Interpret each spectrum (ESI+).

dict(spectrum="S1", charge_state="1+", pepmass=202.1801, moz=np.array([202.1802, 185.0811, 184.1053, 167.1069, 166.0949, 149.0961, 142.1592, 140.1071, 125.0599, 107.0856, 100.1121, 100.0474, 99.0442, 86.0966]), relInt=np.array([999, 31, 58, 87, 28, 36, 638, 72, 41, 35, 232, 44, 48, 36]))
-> Ion C11H24NO2+, likely [M+H]+ of C11H23NO2; structure open. Estimated probability 0.97. Eluted at 3.5 min.
Peaks: 86.0966: C5H12N+ loss of C6H12O2; 99.0442: C5H7O2+ loss of C6H17N; 100.1121: C6H14N+ loss of C5H10O2; 107.0856: C8H11+ loss of C3H13NO2; 140.1071: C8H14NO+ loss of C3H10O; 142.1592: C9H20N+ loss of C2H4O2; 202.1802: C11H24NO2+ (precursor)

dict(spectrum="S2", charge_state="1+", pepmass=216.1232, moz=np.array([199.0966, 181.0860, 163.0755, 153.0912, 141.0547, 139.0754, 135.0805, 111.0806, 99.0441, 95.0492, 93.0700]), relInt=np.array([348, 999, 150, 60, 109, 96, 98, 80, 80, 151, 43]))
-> The ion is C10H18NO4+. Estimated probability 1.00. Eluted at 3.6 min.
Peaks: 93.0700: C7H9+ loss of C3H9NO4; 95.0492: C6H7O+ loss of C4H11NO3; 99.0441: C5H7O2+ loss of C5H11NO2; 111.0806: C7H11O+ loss of C3H7NO3; 135.0805: C9H11O+ loss of CH7NO3; 139.0754: C8H11O2+ loss of C2H7NO2; 141.0547: C7H9O3+ loss of C3H9NO; 153.0912: C9H13O2+ loss of CH5NO2; 163.0755: C10H11O2+ loss of 2 H2O + NH3; 181.0860: C10H13O3+ loss of H2O + NH3; 199.0966: C10H15O4+ loss of NH3

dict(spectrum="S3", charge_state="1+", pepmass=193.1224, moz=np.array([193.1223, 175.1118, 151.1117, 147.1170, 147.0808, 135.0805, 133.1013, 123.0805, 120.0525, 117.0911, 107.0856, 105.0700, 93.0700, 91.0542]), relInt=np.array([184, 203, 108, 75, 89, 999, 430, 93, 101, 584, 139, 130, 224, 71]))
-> The ion is C12H17O2+. Estimated probability 1.00. Eluted at 3.6 min.
Peaks: 91.0542: C7H7+ loss of C5H10O2; 93.0700: C7H9+ loss of C5H8O2; 105.0700: C8H9+ loss of C4H8O2; 107.0856: C8H11+ loss of C4H6O2; 117.0911: C6H13O2+ loss of C6H4; 135.0805: C9H11O+ loss of C3H6O; 147.0808: C10H11O+ loss of C2H6O; 147.1170: C11H15+ loss of CH2O2; 151.1117: C10H15O+ loss of C2H2O; 175.1118: C12H15O+ loss of H2O; 193.1223: C12H17O2+ (precursor)

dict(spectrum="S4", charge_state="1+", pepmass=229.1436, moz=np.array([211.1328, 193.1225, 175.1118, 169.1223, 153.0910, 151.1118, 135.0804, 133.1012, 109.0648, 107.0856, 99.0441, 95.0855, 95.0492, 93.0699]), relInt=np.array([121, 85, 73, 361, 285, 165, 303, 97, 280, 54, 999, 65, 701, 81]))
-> Ion C12H21O4+, likely [M+H]+ of C12H20O4; structure open. Estimated probability 0.97. Eluted at 3.6 min.
Peaks: 93.0699: C7H9+ loss of C5H12O4; 95.0492: C6H7O+ loss of C6H14O3; 95.0855: C7H11+ loss of C5H10O4; 99.0441: C5H7O2+ loss of C7H14O2; 107.0856: C8H11+ loss of C4H10O4; 109.0648: C7H9O+ loss of C5H12O3; 135.0804: C9H11O+ loss of C3H10O3; 151.1118: C10H15O+ loss of C2H6O3; 153.0910: C9H13O2+ loss of C3H8O2; 169.1223: C10H17O2+ loss of C2H4O2; 175.1118: C12H15O+ loss of 3 H2O; 193.1225: C12H17O2+ loss of 2 H2O; 211.1328: C12H19O3+ loss of H2O

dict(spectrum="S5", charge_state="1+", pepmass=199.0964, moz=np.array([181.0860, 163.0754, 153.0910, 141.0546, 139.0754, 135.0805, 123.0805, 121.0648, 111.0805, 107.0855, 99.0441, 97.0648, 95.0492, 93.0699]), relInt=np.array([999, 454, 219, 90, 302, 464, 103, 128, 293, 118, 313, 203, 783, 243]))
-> The ion is C10H15O4+. Estimated probability 1.00. Eluted at 3.6 min.
Peaks: 93.0699: C7H9+ loss of C3H6O4; 95.0492: C6H7O+ loss of C4H8O3; 97.0648: C6H9O+ loss of C4H6O3; 99.0441: C5H7O2+ loss of C5H8O2; 107.0855: C8H11+ loss of C2H4O4; 111.0805: C7H11O+ loss of C3H4O3; 121.0648: C8H9O+ loss of C2H6O3; 135.0805: C9H11O+ loss of CH2O2 + H2O; 139.0754: C8H11O2+ loss of C2H4O2; 141.0546: C7H9O3+ loss of C3H6O; 153.0910: C9H13O2+ loss of CH2O2; 163.0754: C10H11O2+ loss of 2 H2O; 181.0860: C10H13O3+ loss of H2O

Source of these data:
Source given for the study: environmental samples
Instrument: Q Exactive
Study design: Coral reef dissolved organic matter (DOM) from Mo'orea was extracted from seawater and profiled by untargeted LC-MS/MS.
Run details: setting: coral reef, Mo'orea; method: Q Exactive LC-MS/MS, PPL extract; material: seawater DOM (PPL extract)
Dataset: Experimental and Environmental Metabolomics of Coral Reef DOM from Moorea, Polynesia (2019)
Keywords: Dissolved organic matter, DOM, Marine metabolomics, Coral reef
